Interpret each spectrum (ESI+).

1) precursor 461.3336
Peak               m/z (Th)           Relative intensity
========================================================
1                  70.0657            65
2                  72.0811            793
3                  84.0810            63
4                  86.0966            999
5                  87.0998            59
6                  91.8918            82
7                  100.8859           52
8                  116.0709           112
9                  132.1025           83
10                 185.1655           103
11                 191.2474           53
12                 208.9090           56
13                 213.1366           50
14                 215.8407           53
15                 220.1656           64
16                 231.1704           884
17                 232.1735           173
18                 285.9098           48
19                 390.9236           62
Ion formula C22H45N4O6+; adduct and structure open. Likely class: Carboxylic acids and derivatives. Confidence 0.98. RT 57 s.
Peak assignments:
  231.1704 C11H23N2O3+
  220.1656 C9H22N3O3+
  185.1655 C10H21N2O+
  132.1025 C6H14NO2+
  116.0709 C5H10NO2+
  86.0966 C5H12N+
  84.0810 C5H10N+
  72.0811 C4H10N+
  70.0657 C4H8N+

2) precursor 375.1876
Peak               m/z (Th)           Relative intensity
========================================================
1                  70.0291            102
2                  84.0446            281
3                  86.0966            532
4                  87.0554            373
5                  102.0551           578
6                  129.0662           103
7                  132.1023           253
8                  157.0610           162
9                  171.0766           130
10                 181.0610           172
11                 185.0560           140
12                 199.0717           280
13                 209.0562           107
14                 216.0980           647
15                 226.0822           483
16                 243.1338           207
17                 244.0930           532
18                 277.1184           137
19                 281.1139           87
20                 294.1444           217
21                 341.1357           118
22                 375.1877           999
C15H27N4O7+; most likely C15H26N4O7 as [M+H]+. No structure assigned. Confidence 0.98. RT 57 s.
Peak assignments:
  375.1877 C15H27N4O7+ (precursor)
  294.1444 C14H20N3O4+ loss of CH7NO3
  281.1139 C13H17N2O5+ loss of C2H10N2O2
  277.1184 C14H17N2O4+ loss of CH10N2O3
  244.0930 C9H14N3O5+
  243.1338 C11H19N2O4+
  226.0822 C9H12N3O4+
  216.0980 C8H14N3O4+
  199.0717 C8H11N2O4+
  185.0560 C7H9N2O4+
  181.0610 C8H9N2O3+
  171.0766 C7H11N2O3+
  157.0610 C6H9N2O3+
  132.1023 C6H14NO2+
  129.0662 C5H9N2O2+
  102.0551 C4H8NO2+
  87.0554 C3H7N2O+
  86.0966 C5H12N+
  84.0446 C4H6NO+
  70.0291 C3H4NO+
Chance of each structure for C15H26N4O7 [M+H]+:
  Asn-Glu-Ile, CCC(C)C(NC(=O)C(CCC(=O)O)NC(=O)C(N)CC(N)=O)C(=O)O, p=7%
  Asn-Glu-Leu, CC(C)CC(NC(=O)C(CCC(=O)O)NC(=O)C(N)CC(N)=O)C(=O)O, p=6%
  none of these, p=87%

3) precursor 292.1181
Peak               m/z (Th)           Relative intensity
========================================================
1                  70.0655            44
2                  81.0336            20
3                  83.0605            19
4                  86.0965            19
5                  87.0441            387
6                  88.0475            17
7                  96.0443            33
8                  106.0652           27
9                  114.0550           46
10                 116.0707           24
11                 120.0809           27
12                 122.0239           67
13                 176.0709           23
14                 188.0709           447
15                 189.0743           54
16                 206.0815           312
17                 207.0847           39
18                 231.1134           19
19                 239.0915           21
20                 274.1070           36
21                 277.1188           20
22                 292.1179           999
Formula C15H17NO5 ([M+H]+), rings plus double bonds: 8. No structure assigned. RT 60 s.
Peak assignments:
  292.1179 C15H18NO5+ (precursor)
  274.1070 C15H16NO4+ loss of H2O
  239.0915 C12H15O5+ loss of C3H3N
  206.0815 C11H12NO3+ loss of C4H6O2
  188.0709 C11H10NO2+
  176.0709 C10H10NO2+
  122.0239 C6H4NO2+
  120.0809 C8H10N+
  116.0707 C5H10NO2+
  114.0550 C5H8NO2+
  106.0652 C7H8N+
  96.0443 C5H6NO+
  87.0441 C4H7O2+
  86.0965 C5H12N+
  81.0336 C5H5O+
  70.0655 C4H8N+

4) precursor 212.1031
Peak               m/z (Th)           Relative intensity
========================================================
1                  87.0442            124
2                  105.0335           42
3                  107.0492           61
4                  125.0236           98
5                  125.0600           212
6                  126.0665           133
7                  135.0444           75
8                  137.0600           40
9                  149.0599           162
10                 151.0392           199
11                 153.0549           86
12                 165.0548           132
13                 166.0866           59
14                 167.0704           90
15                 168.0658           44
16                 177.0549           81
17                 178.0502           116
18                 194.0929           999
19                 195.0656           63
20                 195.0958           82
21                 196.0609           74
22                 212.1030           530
Ion formula C9H14N3O3+; adduct and structure open. Confidence 1.00. RT 63 s.
Peak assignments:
  212.1030 C9H14N3O3+ (precursor)
  194.0929 C9H12N3O2+ loss of H2O
  168.0658 C8H10NO3+ loss of CH4N2
  153.0549 C8H9O3+ loss of CH5N3
  151.0392 C8H7O3+ loss of CH7N3
  137.0600 C8H9O2+ loss of CH5N3O
  135.0444 C8H7O2+ loss of CH7N3O
  126.0665 C5H8N3O+ loss of C4H6O2
  125.0600 C7H9O2+ loss of C2H5N3O
  125.0236 C6H5O3+ loss of C3H9N3
  107.0492 C7H7O+
  105.0335 C7H5O+
  87.0442 C4H7O2+

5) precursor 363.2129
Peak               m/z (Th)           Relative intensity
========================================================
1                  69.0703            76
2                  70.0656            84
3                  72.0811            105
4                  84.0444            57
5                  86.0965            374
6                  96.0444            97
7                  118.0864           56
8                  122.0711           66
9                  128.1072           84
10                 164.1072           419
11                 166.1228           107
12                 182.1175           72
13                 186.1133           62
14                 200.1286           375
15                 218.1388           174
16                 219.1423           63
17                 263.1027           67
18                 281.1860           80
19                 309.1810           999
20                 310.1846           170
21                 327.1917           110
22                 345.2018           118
C16H31N2O7+; most likely C16H30N2O7 as [M+H]+. No structure assigned. Confidence 0.94. RT 64 s.
Peak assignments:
  345.2018 C16H29N2O6+ loss of H2O
  327.1917 C16H27N2O5+ loss of 2 H2O
  309.1810 C16H25N2O4+ loss of 3 H2O
  281.1860 C15H25N2O3+ loss of CH6O4
  218.1388 C10H20NO4+
  200.1286 C10H18NO3+
  186.1133 C9H16NO3+
  182.1175 C10H16NO2+
  166.1228 C10H16NO+
  164.1072 C10H14NO+
  128.1072 C7H14NO+
  118.0864 C5H12NO2+
  96.0444 C5H6NO+
  86.0965 C5H12N+
  84.0444 C4H6NO+
  72.0811 C4H10N+
  70.0656 C4H8N+
  69.0703 C5H9+

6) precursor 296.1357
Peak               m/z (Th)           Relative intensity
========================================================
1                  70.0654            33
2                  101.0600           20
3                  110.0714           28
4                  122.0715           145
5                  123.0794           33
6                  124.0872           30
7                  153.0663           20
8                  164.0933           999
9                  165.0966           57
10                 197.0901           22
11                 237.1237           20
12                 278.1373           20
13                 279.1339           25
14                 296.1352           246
C12H18N5O4+; most likely C12H17N5O4 as [M+H]+. No structure assigned. Likely class: Purine nucleosides. Confidence 0.92. RT 65 s.
Peak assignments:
  296.1352 C12H18N5O4+ (precursor)
  164.0933 C7H10N5+
  122.0715 C6H8N3+

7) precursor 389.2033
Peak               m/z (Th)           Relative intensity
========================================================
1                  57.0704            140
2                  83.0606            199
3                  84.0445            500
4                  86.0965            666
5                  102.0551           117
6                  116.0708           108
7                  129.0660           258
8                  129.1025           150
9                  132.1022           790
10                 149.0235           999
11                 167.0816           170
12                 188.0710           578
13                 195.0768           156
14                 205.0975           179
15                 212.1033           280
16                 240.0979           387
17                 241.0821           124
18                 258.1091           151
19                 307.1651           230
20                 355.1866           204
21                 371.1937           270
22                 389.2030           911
C16H29N4O7+; most likely C16H28N4O7 as [M+H]+. No structure assigned. Confidence 0.97. RT 66 s.
Peak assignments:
  389.2030 C16H29N4O7+ (precursor)
  371.1937 C16H27N4O6+ loss of H2O
  258.1091 C10H16N3O5+
  241.0821 C10H13N2O5+
  240.0979 C10H14N3O4+
  212.1033 C9H14N3O3+
  205.0975 C11H13N2O2+
  195.0768 C9H11N2O3+
  188.0710 C11H10NO2+
  167.0816 C8H11N2O2+
  149.0235 C8H5O3+
  132.1022 C6H14NO2+
  129.1025 C6H13N2O+
  129.0660 C5H9N2O2+
  116.0708 C5H10NO2+
  102.0551 C4H8NO2+
  86.0965 C5H12N+
  84.0445 C4H6NO+
  83.0606 C4H7N2+
  57.0704 C4H9+
Chance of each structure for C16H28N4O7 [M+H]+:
  Glu-Gln-Leu, CC(C)CC(NC(=O)C(CCC(N)=O)NC(=O)C(N)CCC(=O)O)C(=O)O, p=18%
  Gln-Glu-Leu, CC(C)CC(NC(=O)C(CCC(=O)O)NC(=O)C(N)CCC(N)=O)C(=O)O, p=6%
  Glu-Gln-Ile, CCC(C)C(NC(=O)C(CCC(N)=O)NC(=O)C(N)CCC(=O)O)C(=O)O, p=4%
  none of these, p=72%

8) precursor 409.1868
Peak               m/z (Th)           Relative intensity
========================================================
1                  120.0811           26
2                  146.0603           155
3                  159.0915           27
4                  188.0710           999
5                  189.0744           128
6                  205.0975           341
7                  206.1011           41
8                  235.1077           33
Ion formula C22H25N4O4+; adduct and structure open. Confidence 0.99. RT 68 s.
Peak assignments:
  205.0975 C11H13N2O2+
  188.0710 C11H10NO2+
  146.0603 C9H8NO+
Chance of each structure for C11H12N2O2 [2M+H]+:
  Tryptophan, NC(Cc1c[nH]c2ccccc12)C(=O)O, p=30%
  none of these, p=70%

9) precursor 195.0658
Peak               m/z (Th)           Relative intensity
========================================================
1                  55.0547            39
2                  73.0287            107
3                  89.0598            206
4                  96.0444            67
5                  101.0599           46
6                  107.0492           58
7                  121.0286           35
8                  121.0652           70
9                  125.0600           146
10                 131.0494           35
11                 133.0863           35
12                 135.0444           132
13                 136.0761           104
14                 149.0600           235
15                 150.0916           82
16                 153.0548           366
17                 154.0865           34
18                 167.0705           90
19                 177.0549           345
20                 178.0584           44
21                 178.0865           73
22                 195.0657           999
C10H11O4+; most likely C10H10O4 as [M+H]+. No structure assigned. Confidence 0.95. RT 68 s.
Peak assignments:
  195.0657 C10H11O4+ (precursor)
  177.0549 C10H9O3+ loss of H2O
  167.0705 C9H11O3+ loss of CO
  153.0548 C8H9O3+ loss of C2H2O
  149.0600 C9H9O2+ loss of CH2O2
  135.0444 C8H7O2+ loss of C2H4O2
  131.0494 C9H7O+ loss of CH2O2 + H2O
  125.0600 C7H9O2+ loss of C3H2O2
  121.0652 C8H9O+ loss of C2H2O3
  121.0286 C7H5O2+ loss of C3H6O2
  107.0492 C7H7O+ loss of C3H4O3
  73.0287 C3H5O2+
  55.0547 C4H7+

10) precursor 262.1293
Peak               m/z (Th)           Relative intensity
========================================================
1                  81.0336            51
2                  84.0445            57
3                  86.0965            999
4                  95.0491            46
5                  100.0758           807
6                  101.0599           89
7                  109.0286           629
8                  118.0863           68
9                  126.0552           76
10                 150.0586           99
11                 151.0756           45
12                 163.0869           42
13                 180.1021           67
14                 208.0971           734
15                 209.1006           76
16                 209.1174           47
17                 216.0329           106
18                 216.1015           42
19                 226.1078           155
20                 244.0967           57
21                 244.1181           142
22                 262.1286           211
C11H20NO6+; most likely C11H19NO6 as [M+H]+. No structure assigned. Confidence 0.96. RT 69 s.
Peak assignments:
  262.1286 C11H20NO6+ (precursor)
  244.1181 C11H18NO5+ loss of H2O
  226.1078 C11H16NO4+ loss of 2 H2O
  208.0971 C11H14NO3+ loss of 3 H2O
  180.1021 C10H14NO2+ loss of CH6O4
  151.0756 C9H11O2+
  126.0552 C6H8NO2+
  118.0863 C5H12NO2+
  109.0286 C6H5O2+
  101.0599 C5H9O2+
  100.0758 C5H10NO+
  95.0491 C6H7O+
  86.0965 C5H12N+
  84.0445 C4H6NO+
  81.0336 C5H5O+
Chance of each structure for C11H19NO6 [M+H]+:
  CC(O)(CC(=O)O)CC(=O)NCCCCC(=O)O (in silico), p=14%
  none of these, p=86%

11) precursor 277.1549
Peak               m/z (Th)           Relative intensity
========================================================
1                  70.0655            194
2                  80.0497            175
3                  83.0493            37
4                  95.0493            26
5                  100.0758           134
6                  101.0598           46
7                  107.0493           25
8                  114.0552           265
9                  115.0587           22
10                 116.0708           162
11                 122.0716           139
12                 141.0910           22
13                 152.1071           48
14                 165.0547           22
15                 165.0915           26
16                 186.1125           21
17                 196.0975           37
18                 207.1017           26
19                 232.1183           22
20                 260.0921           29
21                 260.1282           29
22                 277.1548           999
C15H21N2O3+; most likely C15H20N2O3 as [M+H]+. No structure assigned. Confidence 0.83. RT 71 s.
Peak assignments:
  277.1548 C15H21N2O3+ (precursor)
  260.1282 C15H18NO3+ loss of NH3
  207.1017 C12H15O3+ loss of C3H6N2
  196.0975 C10H14NO3+ loss of C5H7N
  186.1125 C9H16NO3+ loss of C6H5N
  165.0915 C10H13O2+
  165.0547 C9H9O3+
  152.1071 C9H14NO+
  141.0910 C8H13O2+
  116.0708 C5H10NO2+
  114.0552 C5H8NO2+
  107.0493 C7H7O+
  101.0598 C5H9O2+
  100.0758 C5H10NO+
  95.0493 C6H7O+
  83.0493 C5H7O+
  80.0497 C5H6N+
  70.0655 C4H8N+

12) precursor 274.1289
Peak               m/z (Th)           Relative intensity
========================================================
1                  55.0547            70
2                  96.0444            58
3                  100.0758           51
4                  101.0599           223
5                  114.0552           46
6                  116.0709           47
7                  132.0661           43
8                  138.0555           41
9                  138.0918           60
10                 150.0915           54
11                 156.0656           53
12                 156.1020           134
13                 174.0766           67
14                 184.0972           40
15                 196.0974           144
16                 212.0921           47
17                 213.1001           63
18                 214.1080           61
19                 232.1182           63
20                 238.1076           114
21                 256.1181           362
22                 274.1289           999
Ion formula C12H20NO6+; adduct and structure open. Confidence 0.99. RT 71 s.
Peak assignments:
  274.1289 C12H20NO6+ (precursor)
  256.1181 C12H18NO5+ loss of H2O
  238.1076 C12H16NO4+ loss of 2 H2O
  232.1182 C10H18NO5+ loss of C2H2O
  214.1080 C10H16NO4+ loss of C2H4O2
  213.1001 C10H15NO4+•
  212.0921 C10H14NO4+ loss of C2H6O2
  196.0974 C10H14NO3+ loss of C2H6O3
  184.0972 C9H14NO3+ loss of C3H6O3
  174.0766 C7H12NO4+
  156.1020 C8H14NO2+
  156.0656 C7H10NO3+
  150.0915 C9H12NO+
  138.0918 C8H12NO+
  138.0555 C7H8NO2+
  132.0661 C5H10NO3+
  116.0709 C5H10NO2+
  114.0552 C5H8NO2+
  101.0599 C5H9O2+
  100.0758 C5H10NO+
  96.0444 C5H6NO+
  55.0547 C4H7+

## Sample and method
Species: Homo sapiens
MS platform: Q Exactive
Study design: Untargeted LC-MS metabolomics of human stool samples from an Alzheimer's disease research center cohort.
Sample metadata: material: stool
Data set: U19 Stanford ADRC Samples
Repository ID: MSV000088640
